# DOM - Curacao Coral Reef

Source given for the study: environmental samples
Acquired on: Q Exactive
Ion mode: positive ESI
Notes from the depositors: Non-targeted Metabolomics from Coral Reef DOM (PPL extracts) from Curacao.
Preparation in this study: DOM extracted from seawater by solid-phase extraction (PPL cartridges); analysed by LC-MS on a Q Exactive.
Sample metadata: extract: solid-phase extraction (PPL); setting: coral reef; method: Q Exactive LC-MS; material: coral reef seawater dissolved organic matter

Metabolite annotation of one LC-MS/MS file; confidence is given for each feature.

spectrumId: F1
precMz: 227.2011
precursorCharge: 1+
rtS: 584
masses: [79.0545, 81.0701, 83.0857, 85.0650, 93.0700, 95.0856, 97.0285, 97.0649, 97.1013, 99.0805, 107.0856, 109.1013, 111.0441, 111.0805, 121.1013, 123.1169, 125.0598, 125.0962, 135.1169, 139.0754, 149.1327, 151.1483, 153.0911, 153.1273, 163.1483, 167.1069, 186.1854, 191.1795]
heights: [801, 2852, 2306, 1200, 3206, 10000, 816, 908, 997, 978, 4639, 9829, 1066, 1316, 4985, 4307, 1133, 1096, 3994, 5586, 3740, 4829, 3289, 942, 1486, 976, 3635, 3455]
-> C14H27O2+; most likely C14H26O2 as [M+H]+. No structure assigned.
Annotated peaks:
  191.1795: C14H23+
  163.1483: C12H19+
  153.1273: C10H17O+
  151.1483: C11H19+
  149.1327: C11H17+
  125.0962: C8H13O+
  123.1169: C9H15+
  121.1013: C9H13+
  111.0805: C7H11O+
  109.1013: C8H13+
  107.0856: C8H11+
  99.0805: C6H11O+
  97.1013: C7H13+
  97.0649: C6H9O+
  95.0856: C7H11+
  93.0700: C7H9+
  85.0650: C5H9O+
  83.0857: C6H11+
  81.0701: C6H9+
  79.0545: C6H7+

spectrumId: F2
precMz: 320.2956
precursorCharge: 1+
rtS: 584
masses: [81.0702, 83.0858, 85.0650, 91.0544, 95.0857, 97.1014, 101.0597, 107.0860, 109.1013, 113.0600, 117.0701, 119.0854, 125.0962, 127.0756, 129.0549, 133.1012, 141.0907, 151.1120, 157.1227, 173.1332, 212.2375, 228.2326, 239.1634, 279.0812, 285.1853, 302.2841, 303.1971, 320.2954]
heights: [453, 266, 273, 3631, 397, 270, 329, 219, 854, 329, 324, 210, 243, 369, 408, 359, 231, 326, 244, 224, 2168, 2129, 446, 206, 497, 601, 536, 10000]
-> C21H38NO+; most likely C21H38NO as [M]+. No structure assigned. Likely class: Benzene and substituted derivatives.
Annotated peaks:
  320.2954: precursor
  302.2841: C21H36N+
  228.2326: C14H30NO+
  212.2375: C14H30N+
  173.1332: C13H17+
  151.1120: C10H15O+
  133.1012: C10H13+
  125.0962: C8H13O+
  119.0854: C9H11+
  117.0701: C9H9+
  109.1013: C8H13+
  107.0860: C8H11+
  97.1014: C7H13+
  95.0857: C7H11+
  91.0544: C7H7+
  85.0650: C5H9O+
  83.0858: C6H11+
  81.0702: C6H9+
Chance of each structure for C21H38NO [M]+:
  0.23 benzyl-(2-hydroxydodecyl)-dimethylazanium, CCCCCCCCCCC(O)C[N+](C)(C)Cc1ccccc1
  0.77 other

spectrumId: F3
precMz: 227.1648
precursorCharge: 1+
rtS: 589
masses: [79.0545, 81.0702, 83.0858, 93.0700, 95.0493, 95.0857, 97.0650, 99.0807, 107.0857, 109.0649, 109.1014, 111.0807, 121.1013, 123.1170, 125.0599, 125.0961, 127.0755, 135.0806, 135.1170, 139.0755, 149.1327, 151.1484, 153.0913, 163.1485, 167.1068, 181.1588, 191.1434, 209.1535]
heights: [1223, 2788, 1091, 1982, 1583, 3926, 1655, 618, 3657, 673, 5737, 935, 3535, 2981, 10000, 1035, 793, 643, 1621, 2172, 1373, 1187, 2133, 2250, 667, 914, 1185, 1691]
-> The ion is C13H23O3+.
Annotated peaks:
  209.1535: C13H21O2+
  191.1434: C13H19O+
  181.1588: C12H21O+
  167.1068: C10H15O2+
  163.1485: C12H19+
  153.0913: C9H13O2+
  151.1484: C11H19+
  149.1327: C11H17+
  139.0755: C8H11O2+
  135.1170: C10H15+
  127.0755: C7H11O2+
  125.0961: C8H13O+
  125.0599: C7H9O2+
  123.1170: C9H15+
  121.1013: C9H13+
  111.0807: C7H11O+
  109.1014: C8H13+
  109.0649: C7H9O+
  107.0857: C8H11+
  99.0807: C6H11O+
  97.0650: C6H9O+
  95.0857: C7H11+
  95.0493: C6H7O+
  93.0700: C7H9+
  83.0858: C6H11+
  81.0702: C6H9+
  79.0545: C6H7+

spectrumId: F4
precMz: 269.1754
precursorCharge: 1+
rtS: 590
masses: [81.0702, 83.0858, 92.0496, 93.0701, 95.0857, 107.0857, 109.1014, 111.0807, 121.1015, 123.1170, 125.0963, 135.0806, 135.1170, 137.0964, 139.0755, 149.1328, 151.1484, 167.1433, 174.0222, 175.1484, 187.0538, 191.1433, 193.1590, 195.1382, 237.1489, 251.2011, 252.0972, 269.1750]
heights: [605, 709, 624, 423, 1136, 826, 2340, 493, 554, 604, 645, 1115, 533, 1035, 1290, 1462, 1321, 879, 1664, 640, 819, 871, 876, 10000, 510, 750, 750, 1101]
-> C15H25O4+; most likely C15H24O4 as [M+H]+. No structure assigned.
Annotated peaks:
  269.1750: precursor
  237.1489: C14H21O3+
  195.1382: C12H19O2+
  193.1590: C13H21O+
  191.1433: C13H19O+
  175.1484: C13H19+
  167.1433: C11H19O+
  151.1484: C11H19+
  149.1328: C11H17+
  139.0755: C8H11O2+
  137.0964: C9H13O+
  135.1170: C10H15+
  135.0806: C9H11O+
  125.0963: C8H13O+
  123.1170: C9H15+
  121.1015: C9H13+
  111.0807: C7H11O+
  109.1014: C8H13+
  107.0857: C8H11+
  95.0857: C7H11+
  93.0701: C7H9+
  83.0858: C6H11+
  81.0702: C6H9+

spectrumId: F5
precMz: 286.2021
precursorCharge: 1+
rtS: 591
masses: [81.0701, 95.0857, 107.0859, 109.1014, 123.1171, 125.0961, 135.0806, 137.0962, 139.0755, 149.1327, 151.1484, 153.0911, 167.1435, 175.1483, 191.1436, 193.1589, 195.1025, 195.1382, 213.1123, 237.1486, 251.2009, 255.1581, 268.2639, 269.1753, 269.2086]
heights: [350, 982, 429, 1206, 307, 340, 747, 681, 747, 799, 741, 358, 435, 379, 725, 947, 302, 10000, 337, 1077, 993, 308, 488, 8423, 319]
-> The ion is C15H28NO4+.
Annotated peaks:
  269.1753: C15H25O4+
  237.1486: C14H21O3+
  195.1382: C12H19O2+
  193.1589: C13H21O+
  191.1436: C13H19O+
  167.1435: C11H19O+
  151.1484: C11H19+
  149.1327: C11H17+
  139.0755: C8H11O2+
  137.0962: C9H13O+
  135.0806: C9H11O+
  109.1014: C8H13+
  107.0859: C8H11+
  95.0857: C7H11+
